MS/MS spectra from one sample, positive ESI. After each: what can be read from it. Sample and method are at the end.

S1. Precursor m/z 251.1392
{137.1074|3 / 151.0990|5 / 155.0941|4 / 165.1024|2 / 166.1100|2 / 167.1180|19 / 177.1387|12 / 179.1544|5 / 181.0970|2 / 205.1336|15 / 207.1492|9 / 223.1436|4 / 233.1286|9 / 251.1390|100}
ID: Likely formula C13H18N2O3 ([M+H]+, ion C13H19N2O3+). Observed at 4.4 min.
Peak assignments: 251.1390: precursor; 233.1286: C13H17N2O2+; 223.1436: C12H19N2O2+; 207.1492: C12H19N2O+; 205.1336: C12H17N2O+; 181.0970: C9H13N2O2+; 179.1544: C11H19N2+; 177.1387: C11H17N2+; 167.1180: C9H15N2O+; 166.1100: C9H14N2O+•; 165.1024: C9H13N2O+; 151.0990: C9H13NO+•; 137.1074: C8H13N2+

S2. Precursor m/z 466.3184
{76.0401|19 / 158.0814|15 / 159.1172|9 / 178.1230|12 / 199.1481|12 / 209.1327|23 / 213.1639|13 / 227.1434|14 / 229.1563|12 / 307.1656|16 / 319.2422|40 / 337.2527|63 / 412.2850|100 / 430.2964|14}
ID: glycocholic acid, C26H43NO6, [M+H]+, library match (level 2). SMILES CC(CCC(=O)NCC(=O)O)C1CCC2C3C(O)CC4CC(O)CCC4(C)C3CC(O)C12C. (Steroids and steroid derivatives). Observed at 4.7 min.
Peak assignments: 430.2964: C26H40NO4+; 412.2850: C26H38NO3+; 337.2527: C24H33O+; 319.2422: C24H31+; 227.1434: C16H19O+; 213.1639: C16H21+; 209.1327: C16H17+; 199.1481: C15H19+; 159.1172: C12H15+; 158.0814: C7H12NO3+ (piece *C(C)CCC(=O)NCC(=O)O); 76.0401: C2H6NO2+

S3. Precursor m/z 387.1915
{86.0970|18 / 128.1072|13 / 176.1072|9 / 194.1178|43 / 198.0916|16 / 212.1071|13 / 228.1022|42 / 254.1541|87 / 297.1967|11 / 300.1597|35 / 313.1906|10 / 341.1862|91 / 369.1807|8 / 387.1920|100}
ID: Likely formula C21H26N2O5 ([M+H]+, ion C21H27N2O5+). Likely class: Carboxylic acids and derivatives. Observed at 4.7 min.
Peak assignments: 387.1920: precursor; 369.1807: C21H25N2O4+; 341.1862: C20H25N2O3+; 313.1906: C19H25N2O2+; 300.1597: C18H22NO3+; 297.1967: C19H25N2O+; 254.1541: C17H20NO+; 228.1022: C14H14NO2+; 212.1071: C14H14NO+; 198.0916: C13H12NO+; 194.1178: C11H16NO2+; 176.1072: C11H14NO+; 128.1072: C7H14NO+; 86.0970: C5H12N+

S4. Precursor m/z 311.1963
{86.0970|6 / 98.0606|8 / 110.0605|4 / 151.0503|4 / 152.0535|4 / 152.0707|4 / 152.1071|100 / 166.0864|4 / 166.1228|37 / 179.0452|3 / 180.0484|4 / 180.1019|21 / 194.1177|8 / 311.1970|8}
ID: Likely formula C16H26N2O4 ([M+H]+, ion C16H27N2O4+). Likely class: Carboxylic acids and derivatives. Observed at 4.7 min.
Peak assignments: 311.1970: precursor; 194.1177: C11H16NO2+; 180.1019: C10H14NO2+; 166.1228: C10H16NO+; 166.0864: C9H12NO2+; 152.1071: C9H14NO+; 152.0707: C8H10NO2+; 151.0503: C7H7N2O2+; 110.0605: C6H8NO+; 98.0606: C5H8NO+; 86.0970: C5H12N+

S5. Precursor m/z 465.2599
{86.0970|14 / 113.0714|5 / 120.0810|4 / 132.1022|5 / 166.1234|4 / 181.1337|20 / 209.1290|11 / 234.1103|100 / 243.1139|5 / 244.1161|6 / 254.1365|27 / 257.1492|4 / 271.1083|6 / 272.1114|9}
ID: No confident match or formula. Observed at 4.4 min.

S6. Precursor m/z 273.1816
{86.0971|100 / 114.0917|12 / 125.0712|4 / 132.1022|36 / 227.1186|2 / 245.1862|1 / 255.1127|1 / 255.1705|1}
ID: Likely formula C13H24N2O4 ([M+H]+, ion C13H25N2O4+). Likely class: Carboxylic acids and derivatives. Observed at 4.5 min.
Peak assignments: 132.1022: C6H14NO2+; 114.0917: C6H12NO+; 86.0971: C5H12N+

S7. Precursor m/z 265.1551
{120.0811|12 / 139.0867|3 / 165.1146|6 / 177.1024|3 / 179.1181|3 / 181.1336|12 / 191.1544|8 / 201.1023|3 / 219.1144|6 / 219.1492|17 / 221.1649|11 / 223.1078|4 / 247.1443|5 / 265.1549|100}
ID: Composition C14H21N2O3+; not identified further. Observed at 4.7 min.
Peak assignments: 265.1549: precursor; 247.1443: C14H19N2O2+; 223.1078: C11H15N2O3+; 221.1649: C13H21N2O+; 219.1492: C13H19N2O+; 201.1023: C12H13N2O+; 191.1544: C12H19N2+; 181.1336: C10H17N2O+; 179.1181: C10H15N2O+; 177.1024: C10H13N2O+; 165.1146: C10H15NO+•; 139.0867: C7H11N2O+; 120.0811: C8H10N+

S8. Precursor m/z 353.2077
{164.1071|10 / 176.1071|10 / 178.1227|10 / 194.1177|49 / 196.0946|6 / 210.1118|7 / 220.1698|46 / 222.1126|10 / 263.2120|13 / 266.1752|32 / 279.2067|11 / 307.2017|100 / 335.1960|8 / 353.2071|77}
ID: Likely formula C18H28N2O5 ([M+H]+, ion C18H29N2O5+). Likely class: Carboxylic acids and derivatives. Observed at 4.5 min.
Peak assignments: 353.2071: precursor; 335.1960: C18H27N2O4+; 307.2017: C17H27N2O3+; 279.2067: C16H27N2O2+; 266.1752: C15H24NO3+; 263.2120: C16H27N2O+; 222.1126: C12H16NO3+; 220.1698: C14H22NO+; 210.1118: C11H16NO3+; 194.1177: C11H16NO2+; 178.1227: C11H16NO+; 176.1071: C11H14NO+; 164.1071: C10H14NO+

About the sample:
Organism: Alteromonas
MS platform: Q Exactive
Extract: PPL SPE, not acidified
Genotype: wild type
Medium: iron-supplemented medium
Method: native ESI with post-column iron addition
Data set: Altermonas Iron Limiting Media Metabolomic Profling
